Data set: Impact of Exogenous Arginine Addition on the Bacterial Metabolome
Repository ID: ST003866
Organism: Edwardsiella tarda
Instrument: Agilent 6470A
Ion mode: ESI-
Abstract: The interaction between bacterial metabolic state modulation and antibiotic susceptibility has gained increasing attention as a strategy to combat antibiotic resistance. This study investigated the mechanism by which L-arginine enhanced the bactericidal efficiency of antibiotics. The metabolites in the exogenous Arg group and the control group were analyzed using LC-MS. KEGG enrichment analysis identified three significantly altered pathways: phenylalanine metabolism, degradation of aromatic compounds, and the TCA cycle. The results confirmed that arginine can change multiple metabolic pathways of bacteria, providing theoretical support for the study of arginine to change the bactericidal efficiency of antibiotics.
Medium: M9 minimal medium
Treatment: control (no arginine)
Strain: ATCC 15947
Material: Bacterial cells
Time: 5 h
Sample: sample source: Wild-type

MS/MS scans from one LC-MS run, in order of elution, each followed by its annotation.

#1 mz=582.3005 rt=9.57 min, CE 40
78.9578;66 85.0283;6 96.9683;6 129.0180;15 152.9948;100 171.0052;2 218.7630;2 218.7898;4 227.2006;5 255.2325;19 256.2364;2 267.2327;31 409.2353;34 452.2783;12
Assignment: Ion C26H49NO11P-, likely [M-H]- of C26H50NO11P; structure open. Likely class: Glycerophospholipids.
Possible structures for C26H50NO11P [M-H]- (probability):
CCCCCCCCCCCCCCCC(=O)OCC(O)COP(=O)(O)OCCNC(CCC(=O)O)C(=O)O (in silico): 14%
other: 86%
Fragment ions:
m/z 78.9578 O3P-
m/z 85.0283 C4H5O2-
m/z 96.9683 H2O4P-
m/z 129.0180 C5H5O4-
m/z 152.9948 C3H6O5P-
m/z 227.2006 C14H27O2-
m/z 255.2325 C16H31O2-
m/z 267.2327 C17H31O2-
m/z 409.2353 C19H38O7P-

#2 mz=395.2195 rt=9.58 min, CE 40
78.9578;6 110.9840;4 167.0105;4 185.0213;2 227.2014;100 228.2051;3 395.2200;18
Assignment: Ion C18H36O7P-, likely [M-H]- of C18H37O7P; structure open. Likely class: Glycerophospholipids.
Possible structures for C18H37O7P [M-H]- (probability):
CCCCCCCCCCCCCC(=O)OCC(O)COP(=O)(O)OC (in silico): 14%
(2-methoxy-3-phosphonooxypropyl) tetradecanoate, CCCCCCCCCCCCCC(=O)OCC(COP(=O)(O)O)OC: 5%
CCCCCCCCCCCCCC(=O)OC(CO)COP(=O)(O)OC (in silico): 4%
other: 77%
Fragment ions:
m/z 78.9578 O3P-
m/z 110.9840 CH4O4P-
m/z 167.0105 C4H8O5P-
m/z 227.2014 C14H27O2-
m/z 395.2200 precursor

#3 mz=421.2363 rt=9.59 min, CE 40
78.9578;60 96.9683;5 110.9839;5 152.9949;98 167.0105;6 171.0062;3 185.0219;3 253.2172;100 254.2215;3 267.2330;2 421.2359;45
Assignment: Ion C20H38O7P-, likely [M-H]- of C20H39O7P; structure open.
Possible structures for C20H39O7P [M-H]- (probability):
CCCCCCC=CCCCCCCCC(=O)OCC(O)COP(=O)(O)OC (in silico): 17%
CCCCCCC=CCCCCCCCC(=O)OC(CO)COP(=O)(O)OC (in silico): 4%
other: 79%
Fragment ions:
m/z 78.9578 O3P-
m/z 96.9683 H2O4P-
m/z 110.9839 CH4O4P-
m/z 152.9949 C3H6O5P-
m/z 167.0105 C4H8O5P-
m/z 253.2172 C16H29O2-
m/z 421.2359 precursor

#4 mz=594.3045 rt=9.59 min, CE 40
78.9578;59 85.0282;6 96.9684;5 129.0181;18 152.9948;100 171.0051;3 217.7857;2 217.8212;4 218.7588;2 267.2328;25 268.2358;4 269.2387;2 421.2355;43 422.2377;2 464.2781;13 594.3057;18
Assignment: Ion C27H49NO11P-, likely [M-H]- of C27H50NO11P; structure open.
Fragment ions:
m/z 78.9578 O3P-
m/z 85.0282 C4H5O2-
m/z 96.9684 H2O4P-
m/z 129.0181 C5H5O4-
m/z 152.9948 C3H6O5P-
m/z 267.2328 C17H31O2-
m/z 421.2355 C20H38O7P-
m/z 464.2781 C22H43NO7P-
m/z 594.3057 precursor

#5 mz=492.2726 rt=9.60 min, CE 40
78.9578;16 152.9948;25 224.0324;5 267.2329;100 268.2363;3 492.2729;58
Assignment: Ion C23H43NO8P-, likely [M-H]- of C23H44NO8P; structure open. Likely class: Glycerophospholipids.
Fragment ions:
m/z 78.9578 O3P-
m/z 152.9948 C3H6O5P-
m/z 267.2329 C17H31O2-
m/z 492.2729 precursor

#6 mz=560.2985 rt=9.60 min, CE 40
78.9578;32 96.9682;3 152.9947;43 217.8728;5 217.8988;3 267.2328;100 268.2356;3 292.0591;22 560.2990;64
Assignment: Composition C27H47NO9P-; not identified further.
Fragment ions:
m/z 78.9578 O3P-
m/z 152.9947 C3H6O5P-
m/z 267.2328 C17H31O2-
m/z 560.2990 precursor

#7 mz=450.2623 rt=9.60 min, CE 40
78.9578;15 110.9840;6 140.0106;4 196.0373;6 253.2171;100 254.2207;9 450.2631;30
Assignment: [M-H]- of LPE 16:1, C21H42NO7P (rule-based lipid annotation).
Fragment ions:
m/z 78.9578 O3P-
m/z 110.9840 CH4O4P-
m/z 140.0106 C2H7NO4P-
m/z 196.0373 C5H11NO5P-
m/z 253.2171 C16H29O2-
m/z 450.2631 precursor

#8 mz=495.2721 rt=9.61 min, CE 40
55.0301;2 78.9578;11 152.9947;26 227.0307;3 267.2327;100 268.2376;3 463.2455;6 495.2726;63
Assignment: Fragments are those of a lysophosphatidylglycerol. Mass fits LPG 17:1, C23H45O9P, as [M-H]-.
Fragment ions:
m/z 78.9578 O3P-
m/z 152.9947 C3H6O5P-
m/z 267.2327 C17H31O2-
m/z 463.2455 C22H40O8P-
m/z 495.2726 precursor

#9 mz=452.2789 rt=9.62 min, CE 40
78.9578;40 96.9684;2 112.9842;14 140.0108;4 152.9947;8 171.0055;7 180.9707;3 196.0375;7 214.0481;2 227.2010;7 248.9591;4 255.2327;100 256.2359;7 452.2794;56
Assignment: Level 3: LPE 16:0 | C21H44NO7P | [M-H]-.
Fragment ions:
m/z 78.9578 O3P-
m/z 140.0108 C2H7NO4P-
m/z 152.9947 C3H6O5P-
m/z 171.0055 C3H8O6P-
m/z 196.0375 C5H11NO5P-
m/z 227.2010 C14H27O2-
m/z 255.2327 C16H31O2-
m/z 452.2794 precursor

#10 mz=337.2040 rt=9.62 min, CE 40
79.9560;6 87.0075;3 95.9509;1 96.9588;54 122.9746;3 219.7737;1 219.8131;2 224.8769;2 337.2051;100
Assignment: Composition C16H33O5S-; not identified further. Likely class: Organic sulfuric acids and derivatives.
Fragment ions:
m/z 87.0075 C3H3O3-
m/z 96.9588 HO4S-
m/z 122.9746 C2H3O4S-
m/z 337.2051 precursor

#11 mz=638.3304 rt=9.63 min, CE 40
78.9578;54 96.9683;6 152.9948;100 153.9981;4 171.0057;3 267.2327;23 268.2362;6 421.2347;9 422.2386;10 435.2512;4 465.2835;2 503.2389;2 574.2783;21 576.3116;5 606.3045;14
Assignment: Composition C29H53NO12P-; not identified further. Likely class: Glycerophospholipids. This ion alone may not settle the call.
Fragment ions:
m/z 78.9578 O3P-
m/z 96.9683 H2O4P-
m/z 152.9948 C3H6O5P-
m/z 267.2327 C17H31O2-
m/z 421.2347 C20H38O7P-
m/z 422.2386 C19H36NO9-
m/z 435.2512 C21H40O7P-
m/z 574.2783 C27H45NO10P-
m/z 606.3045 C28H49NO11P-

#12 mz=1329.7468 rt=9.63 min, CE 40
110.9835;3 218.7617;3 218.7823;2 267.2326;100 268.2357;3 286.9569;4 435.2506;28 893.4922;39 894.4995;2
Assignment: Unassigned.

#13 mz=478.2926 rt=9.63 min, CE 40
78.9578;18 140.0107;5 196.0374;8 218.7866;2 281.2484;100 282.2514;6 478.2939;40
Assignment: lysophosphatidylethanolamine; LPE 18:1; C23H46NO7P; [M-H]-.
Fragment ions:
m/z 78.9578 O3P-
m/z 140.0107 C2H7NO4P-
m/z 196.0374 C5H11NO5P-
m/z 281.2484 C18H33O2-
m/z 478.2939 precursor

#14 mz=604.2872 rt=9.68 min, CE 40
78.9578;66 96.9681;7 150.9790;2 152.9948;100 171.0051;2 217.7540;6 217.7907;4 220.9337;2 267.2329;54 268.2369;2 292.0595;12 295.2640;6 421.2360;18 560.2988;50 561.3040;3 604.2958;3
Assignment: Composition C26H48NNaO11P-; not identified further. Likely class: Glycerophospholipids. This ion alone may not settle the call.
Fragment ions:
m/z 78.9578 O3P-
m/z 96.9681 H2O4P-
m/z 267.2329 C17H31O2-
m/z 295.2640 C19H35O2-

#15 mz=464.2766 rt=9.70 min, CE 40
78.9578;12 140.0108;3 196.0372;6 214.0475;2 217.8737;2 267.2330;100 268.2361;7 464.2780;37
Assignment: [M-H]- of LPE 17:1, C22H44NO7P (rule-based lipid annotation). The chain is known only by its carbons and double bonds.
Fragment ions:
m/z 78.9578 O3P-
m/z 196.0372 C5H11NO5P-
m/z 464.2780 precursor

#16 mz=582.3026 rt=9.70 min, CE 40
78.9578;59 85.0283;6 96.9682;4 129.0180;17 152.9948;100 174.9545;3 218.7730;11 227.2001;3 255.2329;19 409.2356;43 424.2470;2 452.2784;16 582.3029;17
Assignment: Ion C26H49NO11P-, likely [M-H]- of C26H50NO11P; structure open. Likely class: Glycerophospholipids.
Possible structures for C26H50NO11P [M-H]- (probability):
CCCCCCCCCCCCCCCC(=O)OCC(O)COP(=O)(O)OCCNC(CCC(=O)O)C(=O)O (in silico): 14%
other: 86%
Fragment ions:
m/z 78.9578 O3P-
m/z 85.0283 C4H5O2-
m/z 96.9682 H2O4P-
m/z 129.0180 C5H5O4-
m/z 152.9948 C3H6O5P-
m/z 255.2329 C16H31O2-
m/z 409.2356 C19H38O7P-
m/z 582.3029 precursor

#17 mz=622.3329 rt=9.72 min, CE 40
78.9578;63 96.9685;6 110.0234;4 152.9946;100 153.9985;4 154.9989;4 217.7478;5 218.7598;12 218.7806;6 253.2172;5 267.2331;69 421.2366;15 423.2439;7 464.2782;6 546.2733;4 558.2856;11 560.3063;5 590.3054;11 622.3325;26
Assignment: Ion C29H53NO11P-, likely [M-H]- of C29H54NO11P; structure open.
Fragment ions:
m/z 78.9578 O3P-
m/z 96.9685 H2O4P-
m/z 152.9946 C3H6O5P-
m/z 253.2172 C16H29O2-
m/z 464.2782 C22H43NO7P-
m/z 590.3054 C28H49NO10P-
m/z 622.3325 precursor

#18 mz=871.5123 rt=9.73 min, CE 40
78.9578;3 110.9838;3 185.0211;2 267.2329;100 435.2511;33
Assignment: Composition C42H81O14P2-; not identified further. Likely class: Glycerophospholipids. This ion alone may not settle the call.
Fragment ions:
m/z 267.2329 C17H31O2-
